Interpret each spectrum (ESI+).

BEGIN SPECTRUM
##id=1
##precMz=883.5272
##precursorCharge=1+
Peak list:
184.072	95
197.132	85 (C15H17+)
199.144	81
269.226	244 (C20H29+)
283.240	118 (C21H31+)
293.225	305 (C22H29+)
311.235	711 (C22H31O+)
313.272	999 (C19H37O3+)
367.260	868 (C18H40O5P+)
385.273	125 (C25H37O3+)
487.712	76
623.500	789
641.514	141 (C41H69O5+)
796.490	212
END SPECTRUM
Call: Lipid PI 38:6 (C47H79O13P, [M+H]+); chains and positions are not fixed. Estimated probability 0.93. It comes off at 34.6 min.

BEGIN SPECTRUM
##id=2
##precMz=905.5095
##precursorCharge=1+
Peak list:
203.051	24
265.007	48 (C6H11NaO8P+)
283.017	999 (C6H13NaO9P+)
415.220	29
623.500	142
645.481	172
663.490	24
END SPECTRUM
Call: Lipid PI 38:6 (C47H79O13P, [M+Na]+); chains and positions are not fixed. Estimated probability 0.98. It comes off at 35.5 min.

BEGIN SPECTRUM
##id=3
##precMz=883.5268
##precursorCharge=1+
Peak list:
95.085	200 (C7H11+)
143.085	159 (C11H11+)
145.101	146 (C11H13+)
183.114	141 (C7H20O3P+)
185.131	179 (C14H17+)
199.146	142 (C15H19+)
227.177	164 (C17H23+)
269.224	221 (C20H29+)
283.242	170 (C21H31+)
293.225	454 (C22H29+)
311.235	826 (C22H31O+)
313.272	999 (C19H37O3+)
367.259	750 (C18H40O5P+)
623.501	290
END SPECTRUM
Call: Lipid PI 38:6 (C47H79O13P, [M+H]+); chains and positions are not fixed. Estimated probability 0.92. It comes off at 35.7 min.

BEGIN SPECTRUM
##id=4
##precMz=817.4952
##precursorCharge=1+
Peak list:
176.991	42 (C3H7NaO5P+)
184.072	70
195.002	999 (C3H9NaO6P+)
623.500	153
645.481	331
663.491	27
817.493	39 (C44H75NaO10P+ (precursor))
END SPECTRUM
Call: Ion formula probably C44H75NaO10P+. It comes off at 36.1 min.

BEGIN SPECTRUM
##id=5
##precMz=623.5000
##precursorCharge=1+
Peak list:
91.054	670 (C7H7+)
93.070	512 (C7H9+)
95.085	999 (C7H11+)
105.069	564 (C8H9+)
107.085	322 (C8H11+)
109.101	588 (C8H13+)
117.069	504 (C9H9+)
119.085	590 (C9H11+)
123.116	303 (C9H15+)
131.085	693 (C10H11+)
133.100	301 (C10H13+)
145.100	439 (C11H13+)
159.116	250 (C12H15+)
623.500	771 (C41H67O4+ (precursor))
END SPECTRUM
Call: Ion C41H67O4+, likely [M+H-H2O]+ of C41H68O5; structure open. Estimated probability 0.96. It comes off at 36.6 min.

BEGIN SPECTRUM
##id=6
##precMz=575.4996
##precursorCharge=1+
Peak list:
93.070	119 (C7H9+)
95.085	594 (C7H11+)
97.101	149 (C7H13+)
107.085	102 (C8H11+)
109.101	441 (C8H13+)
121.101	154 (C9H13+)
123.116	294 (C9H15+)
133.100	86 (C10H13+)
135.116	134 (C10H15+)
137.132	140 (C10H17+)
161.132	75 (C12H17+)
239.236	117 (C16H31O+)
263.235	157 (C18H31O+)
575.500	999 (C37H67O4+ (precursor))
END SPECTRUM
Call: The ion is C37H67O4+. Estimated probability 0.99. It comes off at 36.8 min.

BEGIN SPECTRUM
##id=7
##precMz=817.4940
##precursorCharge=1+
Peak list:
176.991	47 (C3H7NaO5P+)
184.072	64
195.002	999 (C3H9NaO6P+)
623.500	130
645.482	290
663.493	30
END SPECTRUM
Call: Ion formula probably C44H75NaO10P+. It comes off at 37.2 min.

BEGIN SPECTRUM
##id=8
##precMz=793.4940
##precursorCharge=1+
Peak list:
95.085	21
176.991	43 (C3H7NaO5P+)
195.002	999 (C3H9NaO6P+)
313.272	101 (C19H37O3+)
549.484	25
576.504	37
599.500	86
621.482	240
639.494	20
END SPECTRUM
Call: Ion C42H75NaO10P+, likely [M+Na]+ of C42H75O10P; structure open. Estimated probability 0.96. It comes off at 37.8 min.

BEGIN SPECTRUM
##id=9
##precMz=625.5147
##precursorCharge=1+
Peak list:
91.054	475 (C7H7+)
93.070	419 (C7H9+)
95.085	794 (C7H11+)
105.069	375 (C8H9+)
107.085	251 (C8H11+)
109.101	492 (C8H13+)
117.069	315 (C9H9+)
119.085	434 (C9H11+)
121.101	285 (C9H13+)
131.085	446 (C10H11+)
133.101	284 (C10H13+)
145.101	280 (C11H13+)
339.288	473 (C21H39O3+)
625.515	999 (C41H69O4+ (precursor))
END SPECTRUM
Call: Ion C41H69O4+, likely [M+H-H2O]+ of C41H70O5; structure open. Estimated probability 0.98. It comes off at 38.3 min.

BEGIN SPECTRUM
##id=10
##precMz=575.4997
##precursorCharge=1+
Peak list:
93.070	115 (C7H9+)
95.085	720 (C7H11+)
97.101	148 (C7H13+)
107.085	104 (C8H11+)
109.101	462 (C8H13+)
121.101	166 (C9H13+)
123.116	254 (C9H15+)
133.100	98 (C10H13+)
135.116	114 (C10H15+)
137.132	146 (C10H17+)
147.116	78 (C11H15+)
239.236	118 (C16H31O+)
263.236	174 (C18H31O+)
575.501	999 (C37H67O4+ (precursor))
END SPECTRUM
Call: The ion is C37H67O4+. Estimated probability 0.99. It comes off at 38.8 min.

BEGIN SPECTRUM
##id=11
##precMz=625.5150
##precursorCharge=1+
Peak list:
91.054	541 (C7H7+)
93.069	452 (C7H9+)
95.085	943 (C7H11+)
105.069	389 (C8H9+)
107.085	333 (C8H11+)
109.101	530 (C8H13+)
117.069	287 (C9H9+)
119.085	481 (C9H11+)
121.100	487 (C9H13+)
131.085	425 (C10H11+)
133.100	379 (C10H13+)
135.116	311 (C10H15+)
339.288	954 (C21H39O3+)
625.514	999 (C41H69O4+ (precursor))
END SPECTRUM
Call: Ion C41H69O4+, likely [M+H-H2O]+ of C41H70O5; structure open. Estimated probability 0.98. It comes off at 39.3 min.

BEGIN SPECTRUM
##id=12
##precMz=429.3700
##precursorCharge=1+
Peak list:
149.044	60
149.095	61 (C10H13O+)
163.111	203 (C11H15O+)
165.090	999 (C10H13O2+)
175.111	55 (C12H15O+)
177.090	80 (C11H13O2+)
191.106	93 (C12H15O2+)
205.121	131 (C13H17O2+)
219.137	110 (C14H19O2+)
233.152	63 (C15H21O2+)
341.016	118
359.027	194
401.340	63 (C27H45O2+ loss of C2H4)
429.371	710 (C29H49O2+ (precursor))
END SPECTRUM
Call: The ion is C29H49O2+. Estimated probability 0.99. It comes off at 39.4 min.

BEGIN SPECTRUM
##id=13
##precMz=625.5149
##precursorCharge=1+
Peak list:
91.054	451 (C7H7+)
93.069	348 (C7H9+)
95.085	671 (C7H11+)
105.069	462 (C8H9+)
107.085	228 (C8H11+)
109.101	427 (C8H13+)
119.085	415 (C9H11+)
121.101	377 (C9H13+)
131.085	277 (C10H11+)
133.100	313 (C10H13+)
135.116	271 (C10H15+)
203.178	241 (C15H23+)
339.288	999
625.514	813 (C41H69O4+ (precursor))
END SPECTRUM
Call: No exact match. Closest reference: DG 36:6 ([M+H-H2O]+ 595.4721), shifted by +30.0470 (+C2H6). Ion formula C41H69O4+. Treat the relationship as a lead only. It comes off at 40.4 min.

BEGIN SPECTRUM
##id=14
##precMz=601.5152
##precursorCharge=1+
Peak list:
93.069	260 (C7H9+)
95.085	572 (C7H11+)
97.101	171 (C7H13+)
107.085	208 (C8H11+)
109.101	428 (C8H13+)
121.101	331 (C9H13+)
123.116	217 (C9H15+)
133.101	91 (C10H13+)
135.116	224 (C10H15+)
137.132	98 (C10H17+)
149.131	115 (C11H17+)
163.147	156 (C12H19+)
265.251	111 (C18H33O+)
601.515	999 (C39H69O4+ (precursor))
END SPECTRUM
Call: Ion C39H69O4+, likely [M+H-H2O]+ of C39H70O5; structure open. Estimated probability 0.96. It comes off at 40.8 min.

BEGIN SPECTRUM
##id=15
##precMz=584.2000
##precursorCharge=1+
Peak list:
237.051	169
238.032	64
239.037	115
313.147	26
373.120	45
535.144	999 (C24H20FN8O6+ loss of CH7NO)
END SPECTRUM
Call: Formula C25H26FN9O7 ([M+H]+), rings plus double bonds: 17. No structure assigned. It comes off at 41.0 min.

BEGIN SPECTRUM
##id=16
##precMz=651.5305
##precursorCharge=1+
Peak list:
91.054	999 (C7H7+)
93.070	553 (C7H9+)
95.085	911 (C7H11+)
97.101	233 (C7H13+)
105.069	608 (C8H9+)
107.085	290 (C8H11+)
109.101	481 (C8H13+)
117.069	482 (C9H9+)
119.085	460 (C9H11+)
129.069	274 (C10H9+)
131.085	737 (C10H11+)
133.100	268 (C10H13+)
143.085	237 (C11H11+)
145.101	373 (C11H13+)
END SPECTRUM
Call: Ion C43H71O4+, likely [M+H-H2O]+ of C43H72O5; structure open. Estimated probability 0.94. It comes off at 42.0 min.

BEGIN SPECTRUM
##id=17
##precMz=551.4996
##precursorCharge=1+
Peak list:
95.085	485 (C7H11+)
97.101	142 (C7H13+)
109.101	342 (C8H13+)
111.116	53 (C8H15+)
123.116	184 (C9H15+)
125.132	34 (C9H17+)
137.132	91 (C10H17+)
151.147	43 (C11H19+)
165.163	20 (C12H21+)
221.225	51 (C16H29+)
239.236	269 (C16H31O+)
350.303	11
351.308	17
551.500	999 (C35H67O4+ (precursor))
END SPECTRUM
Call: The ion is C35H67O4+. Estimated probability 1.00. It comes off at 43.3 min.

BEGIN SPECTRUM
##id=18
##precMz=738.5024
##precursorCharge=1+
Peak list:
91.054	102 (C7H7+)
95.085	166 (C7H11+)
105.069	108 (C8H9+)
109.101	95 (C8H13+)
119.085	131 (C9H11+)
121.101	177 (C9H13+)
133.100	117 (C10H13+)
135.116	141 (C10H15+)
184.072	205 (C5H15NO4P+)
203.178	164 (C15H23+)
237.220	138 (C16H29O+)
311.256	999 (C19H35O3+)
330.277	111 (C22H36NO+)
597.484	738 (C39H65O4+)
END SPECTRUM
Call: The ion is C41H73NO8P+. Class: Glycerophospholipids. Estimated probability 1.00. It comes off at 44.8 min.

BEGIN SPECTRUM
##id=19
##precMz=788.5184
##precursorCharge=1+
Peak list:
91.054	97 (C7H7+)
93.070	107 (C7H9+)
95.085	150 (C7H11+)
105.069	80 (C8H9+)
107.085	69 (C8H11+)
109.101	104 (C8H13+)
119.085	120 (C9H11+)
121.101	79 (C9H13+)
131.085	102 (C10H11+)
133.101	91 (C10H13+)
184.072	698 (C5H15NO4P+)
263.236	93 (C18H31O+)
337.272	96 (C21H37O3+)
647.500	999 (C43H67O4+)
END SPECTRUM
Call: The ion is C45H75NO8P+. Estimated probability 1.00. It comes off at 45.1 min.

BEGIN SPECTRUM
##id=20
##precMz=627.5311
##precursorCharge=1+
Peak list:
91.054	235 (C7H7+)
93.070	156 (C7H9+)
95.085	375 (C7H11+)
97.101	123 (C7H13+)
105.069	188 (C8H9+)
109.101	214 (C8H13+)
119.085	284 (C9H11+)
121.101	103 (C9H13+)
123.116	124 (C9H15+)
133.100	201 (C10H13+)
147.116	93 (C11H15+)
203.178	211 (C15H23+)
341.303	999 (C21H41O3+)
627.531	335 (C41H71O4+ (precursor))
END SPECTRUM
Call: The ion is C41H71O4+. Estimated probability 0.96. It comes off at 45.4 min.

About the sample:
Sample origin: Mus musculus
Acquired on: LTQ Orbitrap Velos
Run details: time: 2 days; method: lipidomics LC-MS/MS positive mode, LTQ Orbitrap Velos; material: lung
Title: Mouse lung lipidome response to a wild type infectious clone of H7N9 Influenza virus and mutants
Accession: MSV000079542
